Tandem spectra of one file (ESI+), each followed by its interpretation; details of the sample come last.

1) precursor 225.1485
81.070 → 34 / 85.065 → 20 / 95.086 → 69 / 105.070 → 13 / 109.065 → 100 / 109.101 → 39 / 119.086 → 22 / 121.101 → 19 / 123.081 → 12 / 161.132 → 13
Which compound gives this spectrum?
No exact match. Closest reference: Dodecanedioic acid, O=C(O)CCCCCCCCCCC(=O)O ([M+H-H2O]+ 213.1485), shifted by +12.0000 (+C). 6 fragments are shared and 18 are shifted. Ion formula C13H21O3+. The formula is firmer than the structure. Retention time: 620 s.
Peaks:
  81.070 C6H9+
  85.065 C5H9O+
  95.086 C7H11+
  105.070 C8H9+
  109.065 C7H9O+
  109.101 C8H13+
  119.086 C9H11+
  121.101 C9H13+
  123.081 C8H11O+
  161.132 C12H17+ (CH2O2 + H2O lost)

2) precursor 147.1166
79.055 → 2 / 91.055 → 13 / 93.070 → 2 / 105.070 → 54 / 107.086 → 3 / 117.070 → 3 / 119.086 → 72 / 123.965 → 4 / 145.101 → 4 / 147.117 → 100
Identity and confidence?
Composition C11H15+; not identified further. Retention time: 568 s.
Peaks:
  91.055 C7H7+ (C4H8 lost)
  105.070 C8H9+ (C3H6 lost)
  119.086 C9H11+ (C2H4 lost)
  147.117 C11H15+ precursor

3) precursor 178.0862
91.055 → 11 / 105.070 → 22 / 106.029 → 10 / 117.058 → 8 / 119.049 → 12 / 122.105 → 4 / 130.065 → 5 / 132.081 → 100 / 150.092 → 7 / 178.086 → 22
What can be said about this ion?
Composition C10H12NO2+; not identified further. Retention time: 628 s.
Peaks:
  91.055 C7H7+ (C3H5NO2 lost)
  105.070 C8H9+ (C2H3NO2 lost)
  106.029 C6H4NO+ (C4H8O lost)
  119.049 C8H7O+ (C2H5NO lost)
  130.065 C9H8N+ (CH4O2 lost)
  132.081 C9H10N+ (CH2O2 lost)
  150.092 C9H12NO+ (CO lost)
  178.086 C10H12NO2+ precursor

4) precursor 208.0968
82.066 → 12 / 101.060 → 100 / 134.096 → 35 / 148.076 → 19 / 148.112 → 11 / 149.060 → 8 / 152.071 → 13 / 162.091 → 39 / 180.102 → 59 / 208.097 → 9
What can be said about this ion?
Composition C11H14NO3+; not identified further. Retention time: 595 s.
Peaks:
  82.066 C5H8N+
  101.060 C5H9O2+
  134.096 C9H12N+ (C2H2O3 lost)
  148.076 C9H10NO+ (C2H4O2 lost)
  149.060 C9H9O2+ (C2H5NO lost)
  152.071 C8H10NO2+ (C3H4O lost)
  162.091 C10H12NO+ (CH2O2 lost)
  180.102 C10H14NO2+ (CO lost)
  208.097 C11H14NO3+ precursor

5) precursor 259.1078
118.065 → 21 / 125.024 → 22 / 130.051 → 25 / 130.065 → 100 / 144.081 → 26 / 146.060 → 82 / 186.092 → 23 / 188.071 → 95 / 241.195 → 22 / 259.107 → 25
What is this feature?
C14H15N2O3+; most likely C14H14N2O3 as [M+H]+. No structure assigned. Retention time: 603 s.
Peaks:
  118.065 C8H8N+
  125.024 C6H5O3+
  130.051 C5H8NO3+
  130.065 C9H8N+
  144.081 C10H10N+
  146.060 C9H8NO+
  186.092 C12H12NO+ (C2H3NO2 lost)
  188.071 C11H10NO2+ (C3H5NO lost)
  259.107 C14H15N2O3+ precursor

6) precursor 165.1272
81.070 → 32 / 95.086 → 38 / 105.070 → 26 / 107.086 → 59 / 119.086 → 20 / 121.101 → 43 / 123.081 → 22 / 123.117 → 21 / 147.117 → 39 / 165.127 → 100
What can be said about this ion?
Composition C11H17O+; not identified further. Retention time: 567 s.
Peaks:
  81.070 C6H9+ (C5H8O lost)
  95.086 C7H11+ (C4H6O lost)
  105.070 C8H9+ (C3H8O lost)
  107.086 C8H11+ (C3H6O lost)
  119.086 C9H11+ (C2H6O lost)
  121.101 C9H13+ (C2H4O lost)
  123.081 C8H11O+ (C3H6 lost)
  123.117 C9H15+ (C2H2O lost)
  147.117 C11H15+ (H2O lost)
  165.127 C11H17O+ precursor

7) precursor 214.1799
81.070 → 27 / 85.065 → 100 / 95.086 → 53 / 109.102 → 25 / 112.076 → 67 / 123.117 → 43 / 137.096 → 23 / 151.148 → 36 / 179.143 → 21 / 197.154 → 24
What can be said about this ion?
Composition C12H24NO2+; not identified further. Retention time: 572 s.
Peaks:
  81.070 C6H9+
  85.065 C5H9O+
  95.086 C7H11+
  109.102 C8H13+
  112.076 C6H10NO+
  123.117 C9H15+ (C3H9NO2 lost)
  137.096 C9H13O+ (C3H11NO lost)
  151.148 C11H19+ (CH5NO2 lost)
  179.143 C12H19O+ (H2O + NH3 lost)
  197.154 C12H21O2+ (NH3 lost)

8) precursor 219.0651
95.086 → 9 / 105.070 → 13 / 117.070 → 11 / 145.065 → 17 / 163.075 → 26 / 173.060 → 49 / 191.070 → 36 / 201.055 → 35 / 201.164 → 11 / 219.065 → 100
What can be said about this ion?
C12H11O4+; most likely C12H10O4 as [M+H]+. No structure assigned. Retention time: 583 s.
Ranked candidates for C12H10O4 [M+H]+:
  0.11 Orthosporinin, CC=Cc1cc2cc(O)cc(O)c2c(=O)o1
  0.89 something else
Peaks:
  105.070 C8H9+
  117.070 C9H9+
  145.065 C10H9O+ (C2H2O3 lost)
  163.075 C10H11O2+ (C2O2 lost)
  173.060 C11H9O2+ (CH2O2 lost)
  191.070 C11H11O3+ (CO lost)
  201.055 C12H9O3+ (H2O lost)
  219.065 C12H11O4+ precursor

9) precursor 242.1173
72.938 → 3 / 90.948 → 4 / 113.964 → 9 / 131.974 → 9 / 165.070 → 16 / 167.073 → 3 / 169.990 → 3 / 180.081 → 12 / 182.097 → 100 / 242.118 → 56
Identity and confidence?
Composition C15H16NO2+; not identified further. Retention time: 597 s.
Peaks:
  165.070 C13H9+ (C2H7NO2 lost)
  180.081 C13H10N+ (C2H6O2 lost)
  182.097 C13H12N+ (C2H4O2 lost)
  242.118 C15H16NO2+ precursor

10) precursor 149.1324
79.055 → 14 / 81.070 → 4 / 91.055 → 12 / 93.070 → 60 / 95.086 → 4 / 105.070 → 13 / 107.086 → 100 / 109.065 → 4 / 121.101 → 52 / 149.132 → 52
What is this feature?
Composition C11H17+; not identified further. Retention time: 575 s.
Peaks:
  79.055 C6H7+ (C5H10 lost)
  91.055 C7H7+ (C4H10 lost)
  93.070 C7H9+ (C4H8 lost)
  95.086 C7H11+ (C4H6 lost)
  105.070 C8H9+ (C3H8 lost)
  107.086 C8H11+ (C3H6 lost)
  121.101 C9H13+ (C2H4 lost)
  149.132 C11H17+ precursor

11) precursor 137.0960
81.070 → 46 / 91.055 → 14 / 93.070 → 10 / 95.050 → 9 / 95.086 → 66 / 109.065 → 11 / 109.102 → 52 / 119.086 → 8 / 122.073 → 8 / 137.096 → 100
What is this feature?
Composition C9H13O+; not identified further. Possibly an in-source product of scan 7. Retention time: 572 s.
Peaks:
  81.070 C6H9+ (C3H4O lost)
  91.055 C7H7+ (C2H6O lost)
  93.070 C7H9+ (C2H4O lost)
  95.050 C6H7O+ (C3H6 lost)
  95.086 C7H11+ (C2H2O lost)
  109.065 C7H9O+ (C2H4 lost)
  109.102 C8H13+ (CO lost)
  119.086 C9H11+ (H2O lost)
  122.073 C8H10O+•
  137.096 C9H13O+ precursor

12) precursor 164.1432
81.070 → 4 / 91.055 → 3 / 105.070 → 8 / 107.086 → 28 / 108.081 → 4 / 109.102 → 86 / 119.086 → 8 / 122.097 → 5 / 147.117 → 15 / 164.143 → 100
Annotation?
Composition C11H18N+; not identified further. Retention time: 569 s.
Peaks:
  81.070 C6H9+ (C5H9N lost)
  105.070 C8H9+ (C3H9N lost)
  107.086 C8H11+ (C3H7N lost)
  108.081 C7H10N+ (C4H8 lost)
  109.102 C8H13+ (C3H5N lost)
  119.086 C9H11+ (C2H7N lost)
  122.097 C8H12N+ (C3H6 lost)
  147.117 C11H15+ (NH3 lost)
  164.143 C11H18N+ precursor

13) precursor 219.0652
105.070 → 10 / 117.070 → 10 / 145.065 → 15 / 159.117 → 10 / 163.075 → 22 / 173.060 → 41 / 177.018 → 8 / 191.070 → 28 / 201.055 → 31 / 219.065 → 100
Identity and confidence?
C12H11O4+; most likely C12H10O4 as [M+H]+. No structure assigned. Retention time: 611 s.
Ranked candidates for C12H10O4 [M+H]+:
  0.11 Orthosporinin, CC=Cc1cc2cc(O)cc(O)c2c(=O)o1
  0.89 something else
Peaks:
  105.070 C8H9+
  117.070 C9H9+
  145.065 C10H9O+ (C2H2O3 lost)
  163.075 C10H11O2+ (C2O2 lost)
  173.060 C11H9O2+ (CH2O2 lost)
  177.018 C9H5O4+ (C3H6 lost)
  191.070 C11H11O3+ (CO lost)
  201.055 C12H9O3+ (H2O lost)
  219.065 C12H11O4+ precursor

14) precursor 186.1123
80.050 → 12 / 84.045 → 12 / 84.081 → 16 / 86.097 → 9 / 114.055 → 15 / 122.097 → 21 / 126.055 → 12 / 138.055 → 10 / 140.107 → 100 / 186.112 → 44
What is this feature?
Composition C9H16NO3+; not identified further. Class: Carboxylic acids and derivatives. Retention time: 571 s.
Peaks:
  80.050 C5H6N+
  84.045 C4H6NO+
  84.081 C5H10N+
  86.097 C5H12N+
  114.055 C5H8NO2+ (C4H8O lost)
  122.097 C8H12N+ (CH2O2 + H2O lost)
  126.055 C6H8NO2+ (C3H8O lost)
  138.055 C7H8NO2+ (C2H8O lost)
  140.107 C8H14NO+ (CH2O2 lost)
  186.112 C9H16NO3+ precursor

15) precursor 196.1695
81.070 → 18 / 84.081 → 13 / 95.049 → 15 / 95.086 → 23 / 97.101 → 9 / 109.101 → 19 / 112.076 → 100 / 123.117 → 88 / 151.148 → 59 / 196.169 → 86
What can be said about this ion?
Composition C12H22NO+; not identified further. Retention time: 570 s.
Peaks:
  81.070 C6H9+
  84.081 C5H10N+
  95.049 C6H7O+
  95.086 C7H11+
  97.101 C7H13+ (C5H9NO lost)
  109.101 C8H13+ (C4H9NO lost)
  112.076 C6H10NO+ (C6H12 lost)
  123.117 C9H15+ (C3H7NO lost)
  151.148 C11H19+ (CH3NO lost)
  196.169 C12H22NO+ precursor

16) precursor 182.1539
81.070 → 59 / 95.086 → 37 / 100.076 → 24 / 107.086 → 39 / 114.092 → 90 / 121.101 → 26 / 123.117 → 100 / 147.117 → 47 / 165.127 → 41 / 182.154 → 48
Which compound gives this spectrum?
Composition C11H20NO+; not identified further. Retention time: 567 s.
Peaks:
  81.070 C6H9+
  95.086 C7H11+ (C4H9NO lost)
  100.076 C5H10NO+ (C6H10 lost)
  107.086 C8H11+ (C3H9NO lost)
  114.092 C6H12NO+ (C5H8 lost)
  121.101 C9H13+ (C2H7NO lost)
  123.117 C9H15+ (C2H5NO lost)
  147.117 C11H15+ (H2O + NH3 lost)
  165.127 C11H17O+ (NH3 lost)
  182.154 C11H20NO+ precursor

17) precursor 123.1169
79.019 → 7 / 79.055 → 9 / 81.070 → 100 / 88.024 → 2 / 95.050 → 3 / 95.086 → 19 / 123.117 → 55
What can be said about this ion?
Composition C9H15+; not identified further. Retention time: 568 s.
Peaks:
  79.055 C6H7+ (C3H8 lost)
  81.070 C6H9+ (C3H6 lost)
  95.086 C7H11+ (C2H4 lost)
  123.117 C9H15+ precursor

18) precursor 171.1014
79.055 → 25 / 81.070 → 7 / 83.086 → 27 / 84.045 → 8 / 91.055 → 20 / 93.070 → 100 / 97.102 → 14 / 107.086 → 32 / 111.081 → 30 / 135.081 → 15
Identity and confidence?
Composition C9H15O3+; not identified further. Retention time: 595 s.
Peaks:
  79.055 C6H7+ (C3H8O3 lost)
  81.070 C6H9+ (C3H6O3 lost)
  83.086 C6H11+ (C3H4O3 lost)
  91.055 C7H7+ (C2H8O3 lost)
  93.070 C7H9+ (C2H6O3 lost)
  97.102 C7H13+ (C2H2O3 lost)
  107.086 C8H11+ (CH2O2 + H2O lost)
  111.081 C7H11O+ (C2H4O2 lost)
  135.081 C9H11O+ (2 H2O lost)

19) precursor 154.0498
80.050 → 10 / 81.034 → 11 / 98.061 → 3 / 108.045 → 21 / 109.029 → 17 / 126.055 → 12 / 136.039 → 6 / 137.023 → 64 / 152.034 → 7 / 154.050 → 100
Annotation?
C7H8NO3+; most likely C7H7NO3 as [M+H]+. No structure assigned. Retention time: 623 s.
Peaks:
  80.050 C5H6N+ (C2H2O3 lost)
  81.034 C5H5O+ (C2H3NO2 lost)
  98.061 C5H8NO+ (C2O2 lost)
  108.045 C6H6NO+ (CH2O2 lost)
  109.029 C6H5O2+ (CH3NO lost)
  126.055 C6H8NO2+ (CO lost)
  136.039 C7H6NO2+ (H2O lost)
  137.023 C7H5O3+ (NH3 lost)
  154.050 C7H8NO3+ precursor

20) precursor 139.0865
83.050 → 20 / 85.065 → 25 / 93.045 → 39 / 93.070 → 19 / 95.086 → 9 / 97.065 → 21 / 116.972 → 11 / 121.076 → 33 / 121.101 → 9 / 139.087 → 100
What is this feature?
Composition C7H11N2O+; not identified further. Retention time: 597 s.
Peaks:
  83.050 C5H7O+ (C2H4N2 lost)
  85.065 C5H9O+ (C2H2N2 lost)
  93.045 C5H5N2+ (C2H6O lost)
  97.065 C6H9O+ (CH2N2 lost)
  121.076 C7H9N2+ (H2O lost)
  139.087 C7H11N2O+ precursor

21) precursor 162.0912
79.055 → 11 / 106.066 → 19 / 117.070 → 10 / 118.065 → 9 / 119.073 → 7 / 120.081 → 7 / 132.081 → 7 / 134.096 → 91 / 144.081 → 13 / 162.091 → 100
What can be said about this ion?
Composition C10H12NO+; not identified further. Retention time: 607 s.
Peaks:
  79.055 C6H7+ (C4H5NO lost)
  106.066 C7H8N+ (C3H4O lost)
  117.070 C9H9+ (CH3NO lost)
  118.065 C8H8N+ (C2H4O lost)
  120.081 C8H10N+ (C2H2O lost)
  132.081 C9H10N+ (CH2O lost)
  134.096 C9H12N+ (CO lost)
  144.081 C10H10N+ (H2O lost)
  162.091 C10H12NO+ precursor

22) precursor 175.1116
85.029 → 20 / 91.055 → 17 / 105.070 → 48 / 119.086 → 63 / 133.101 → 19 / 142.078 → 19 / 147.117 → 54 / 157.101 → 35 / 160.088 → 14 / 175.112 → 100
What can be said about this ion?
Composition C12H15O+; not identified further. Retention time: 568 s.
Peaks:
  91.055 C7H7+ (C5H8O lost)
  105.070 C8H9+ (C4H6O lost)
  119.086 C9H11+ (C3H4O lost)
  133.101 C10H13+ (C2H2O lost)
  142.078 C11H10+•
  147.117 C11H15+ (CO lost)
  157.101 C12H13+ (H2O lost)
  160.088 C11H12O+•
  175.112 C12H15O+ precursor

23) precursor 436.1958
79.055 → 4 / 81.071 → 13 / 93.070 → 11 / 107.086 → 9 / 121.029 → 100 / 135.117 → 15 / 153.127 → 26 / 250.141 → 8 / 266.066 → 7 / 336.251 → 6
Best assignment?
Composition C22H30NO8+; not identified further. Class: Carboxylic acids and derivatives. Retention time: 622 s.
Peaks:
  81.071 C6H9+
  93.070 C7H9+
  107.086 C8H11+
  121.029 C7H5O2+
  135.117 C10H15+
  153.127 C10H17O+
  266.066 C12H12NO6+

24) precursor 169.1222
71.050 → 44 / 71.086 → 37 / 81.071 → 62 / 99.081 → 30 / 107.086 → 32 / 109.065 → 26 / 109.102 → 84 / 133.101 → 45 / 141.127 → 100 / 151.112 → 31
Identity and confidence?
Composition C10H17O2+; not identified further. Retention time: 585 s.
Peaks:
  71.050 C4H7O+ (C6H10O lost)
  71.086 C5H11+ (C5H6O2 lost)
  81.071 C6H9+ (C4H8O2 lost)
  99.081 C6H11O+ (C4H6O lost)
  107.086 C8H11+ (C2H6O2 lost)
  109.065 C7H9O+ (C3H8O lost)
  109.102 C8H13+ (C2H4O2 lost)
  133.101 C10H13+ (2 H2O lost)
  141.127 C9H17O+ (CO lost)
  151.112 C10H15O+ (H2O lost)

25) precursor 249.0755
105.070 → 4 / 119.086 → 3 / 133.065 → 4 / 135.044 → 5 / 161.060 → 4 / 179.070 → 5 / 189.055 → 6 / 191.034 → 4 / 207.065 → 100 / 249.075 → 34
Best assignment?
C13H13O5+; most likely C13H12O5 as [M+H]+. No structure assigned. Retention time: 596 s.
Ranked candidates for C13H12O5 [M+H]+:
  0.12 CC(=O)Cc1cc2cc(O)c(C)c(O)c2c(=O)o1 (in silico)
  0.03 COc1cc(O)c2c(=O)oc(CC(C)=O)cc2c1 (in silico)
  0.85 something else
Peaks:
  105.070 C8H9+
  133.065 C9H9O+
  135.044 C8H7O2+
  179.070 C10H11O3+ (C3H2O2 lost)
  189.055 C11H9O3+ (C2H4O2 lost)
  207.065 C11H11O4+ (C2H2O lost)
  249.075 C13H13O5+ precursor

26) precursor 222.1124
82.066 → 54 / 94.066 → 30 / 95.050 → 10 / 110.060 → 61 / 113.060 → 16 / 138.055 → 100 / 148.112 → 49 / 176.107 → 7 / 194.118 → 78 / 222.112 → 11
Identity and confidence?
C12H16NO3+; most likely C12H15NO3 as [M+H]+. No structure assigned. Retention time: 635 s.
Ranked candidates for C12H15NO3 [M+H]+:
  0.42 CCC(C)C1C(=O)OCc2ccc(C=O)n21
  0.03 Cc1ccc(C=O)n1C1C(=O)OC(C)C1C (in silico)
  0.55 something else
Peaks:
  82.066 C5H8N+
  94.066 C6H8N+
  95.050 C6H7O+
  110.060 C6H8NO+
  113.060 C6H9O2+
  138.055 C7H8NO2+ (C5H8O lost)
  148.112 C10H14N+ (C2H2O3 lost)
  176.107 C11H14NO+ (CH2O2 lost)
  194.118 C11H16NO2+ (CO lost)
  222.112 C12H16NO3+ precursor

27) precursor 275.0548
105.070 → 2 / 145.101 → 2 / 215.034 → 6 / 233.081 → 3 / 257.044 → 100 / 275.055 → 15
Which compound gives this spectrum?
Ion formula probably C14H11O6+. Retention time: 608 s.
Peaks:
  215.034 C12H7O4+ (C2H4O2 lost)
  257.044 C14H9O5+ (H2O lost)
  275.055 C14H11O6+ precursor

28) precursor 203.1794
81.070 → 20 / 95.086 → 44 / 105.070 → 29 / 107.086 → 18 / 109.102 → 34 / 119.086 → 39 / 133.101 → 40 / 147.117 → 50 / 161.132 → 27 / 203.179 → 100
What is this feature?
Composition C15H23+; not identified further. Possibly formed in the source. Retention time: 629 s.
Peaks:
  81.070 C6H9+
  95.086 C7H11+
  105.070 C8H9+ (C7H14 lost)
  107.086 C8H11+ (C7H12 lost)
  109.102 C8H13+ (C7H10 lost)
  119.086 C9H11+ (C6H12 lost)
  133.101 C10H13+ (C5H10 lost)
  147.117 C11H15+ (C4H8 lost)
  161.132 C12H17+ (C3H6 lost)
  203.179 C15H23+ precursor

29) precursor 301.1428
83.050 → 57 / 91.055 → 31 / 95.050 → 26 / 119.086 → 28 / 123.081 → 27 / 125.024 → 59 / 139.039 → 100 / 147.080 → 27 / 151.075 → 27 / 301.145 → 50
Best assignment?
Level 4: C18H21O4+. Retention time: 621 s.
Peaks:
  83.050 C5H7O+
  91.055 C7H7+
  95.050 C6H7O+
  119.086 C9H11+
  123.081 C8H11O+
  125.024 C6H5O3+
  139.039 C7H7O3+
  147.080 C10H11O+
  151.075 C9H11O2+
  301.145 C18H21O4+ precursor

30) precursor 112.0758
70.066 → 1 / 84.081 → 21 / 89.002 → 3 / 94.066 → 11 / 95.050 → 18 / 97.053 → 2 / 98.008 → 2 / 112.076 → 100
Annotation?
Composition C6H10NO+; not identified further. Retention time: 572 s.
Peaks:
  84.081 C5H10N+ (CO lost)
  94.066 C6H8N+ (H2O lost)
  95.050 C6H7O+ (NH3 lost)
  112.076 C6H10NO+ precursor

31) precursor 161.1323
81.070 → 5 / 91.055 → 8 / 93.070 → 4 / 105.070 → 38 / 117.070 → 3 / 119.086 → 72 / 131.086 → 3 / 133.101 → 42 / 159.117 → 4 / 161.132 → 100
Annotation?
Composition C12H17+; not identified further. Retention time: 572 s.
Peaks:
  81.070 C6H9+ (C6H8 lost)
  91.055 C7H7+ (C5H10 lost)
  93.070 C7H9+ (C5H8 lost)
  105.070 C8H9+ (C4H8 lost)
  117.070 C9H9+ (C3H8 lost)
  119.086 C9H11+ (C3H6 lost)
  131.086 C10H11+ (C2H6 lost)
  133.101 C10H13+ (C2H4 lost)
  161.132 C12H17+ precursor

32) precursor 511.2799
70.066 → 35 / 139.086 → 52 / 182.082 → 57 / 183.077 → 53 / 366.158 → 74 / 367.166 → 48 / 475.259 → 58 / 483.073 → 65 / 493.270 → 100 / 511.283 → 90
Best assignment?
C29H39N2O6+; most likely C29H38N2O6 as [M+H]+. No structure assigned. Retention time: 627 s.
Peaks:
  70.066 C4H8N+
  139.086 C7H11N2O+
  182.082 C9H12NO3+
  183.077 C8H11N2O3+
  366.158 C21H22N2O4+•
  367.166 C21H23N2O4+
  493.270 C29H37N2O5+ (H2O lost)
  511.283 C29H39N2O6+ precursor

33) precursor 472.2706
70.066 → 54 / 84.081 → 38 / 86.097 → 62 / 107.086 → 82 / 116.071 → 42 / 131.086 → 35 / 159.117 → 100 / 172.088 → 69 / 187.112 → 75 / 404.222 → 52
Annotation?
Composition C27H38NO6+; not identified further. Retention time: 574 s.
Peaks:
  70.066 C4H8N+
  84.081 C5H10N+
  86.097 C5H12N+
  107.086 C8H11+
  116.071 C5H10NO2+
  131.086 C10H11+
  159.117 C12H15+
  172.088 C12H12O+•
  187.112 C13H15O+
  404.222 C26H30NO3+ (CH8O3 lost)

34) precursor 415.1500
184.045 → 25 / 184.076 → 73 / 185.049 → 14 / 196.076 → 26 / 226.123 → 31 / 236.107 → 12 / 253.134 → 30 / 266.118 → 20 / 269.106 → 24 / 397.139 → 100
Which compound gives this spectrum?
C21H23N2O7+ fits the precursor and fragments; [M+H]+ of C21H22N2O7. Structure not assigned. Retention time: 585 s.
Peaks:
  184.045 C4H10NO7+
  184.076 C12H10NO+
  196.076 C13H10NO+
  226.123 C15H16NO+
  236.107 C16H14NO+
  253.134 C16H17N2O+
  266.118 C17H16NO2+
  269.106 C16H15NO3+•
  397.139 C21H21N2O6+ (H2O lost)

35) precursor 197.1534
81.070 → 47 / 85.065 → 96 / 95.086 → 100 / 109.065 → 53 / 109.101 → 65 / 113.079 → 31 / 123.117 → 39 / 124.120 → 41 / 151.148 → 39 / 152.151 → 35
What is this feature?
Composition C12H21O2+; not identified further. Retention time: 571 s.
Peaks:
  81.070 C6H9+
  85.065 C5H9O+
  95.086 C7H11+
  109.065 C7H9O+ (C5H12O lost)
  109.101 C8H13+ (C4H8O2 lost)
  123.117 C9H15+ (C3H6O2 lost)
  151.148 C11H19+ (CH2O2 lost)

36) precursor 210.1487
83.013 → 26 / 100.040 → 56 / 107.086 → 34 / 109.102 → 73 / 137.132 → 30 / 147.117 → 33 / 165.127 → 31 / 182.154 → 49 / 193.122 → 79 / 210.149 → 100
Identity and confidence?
Composition C12H20NO2+; not identified further. Retention time: 567 s.
Peaks:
  83.013 C4H3O2+
  100.040 C4H6NO2+
  107.086 C8H11+
  109.102 C8H13+
  137.132 C10H17+ (C2H3NO2 lost)
  147.117 C11H15+ (CH5NO2 lost)
  165.127 C11H17O+ (CH3NO lost)
  182.154 C11H20NO+ (CO lost)
  193.122 C12H17O2+ (NH3 lost)
  210.149 C12H20NO2+ precursor

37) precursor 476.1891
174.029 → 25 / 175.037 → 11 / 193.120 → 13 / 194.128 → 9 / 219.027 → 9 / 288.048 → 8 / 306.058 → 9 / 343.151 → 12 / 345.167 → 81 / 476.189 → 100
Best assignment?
C22H31NNaO9+; most likely C22H31NO9 as [M+Na]+. No structure assigned. Retention time: 616 s.
Peaks:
  174.029 C8H7NaO3+•
  175.037 C8H8NaO3+
  193.120 C10H18NaO2+
  219.027 C9H8NaO5+
  288.048 C12H11NNaO6+
  306.058 C12H13NNaO7+
  343.151 C18H24NaO5+
  345.167 C18H26NaO5+
  476.189 C22H31NNaO9+ precursor

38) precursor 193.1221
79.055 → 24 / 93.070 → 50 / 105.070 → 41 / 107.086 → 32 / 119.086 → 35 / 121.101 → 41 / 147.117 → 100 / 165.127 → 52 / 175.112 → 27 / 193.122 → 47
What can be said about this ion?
Composition C12H17O2+; not identified further. Retention time: 567 s.
Peaks:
  79.055 C6H7+
  93.070 C7H9+
  105.070 C8H9+ (C4H8O2 lost)
  107.086 C8H11+ (C4H6O2 lost)
  119.086 C9H11+ (C3H6O2 lost)
  121.101 C9H13+ (C3H4O2 lost)
  147.117 C11H15+ (CH2O2 lost)
  165.127 C11H17O+ (CO lost)
  175.112 C12H15O+ (H2O lost)
  193.122 C12H17O2+ precursor

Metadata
Species: Streptomyces clavuligerus
Strain: ATCC 27064
Data set: Streptomyces clavuligerus Lab
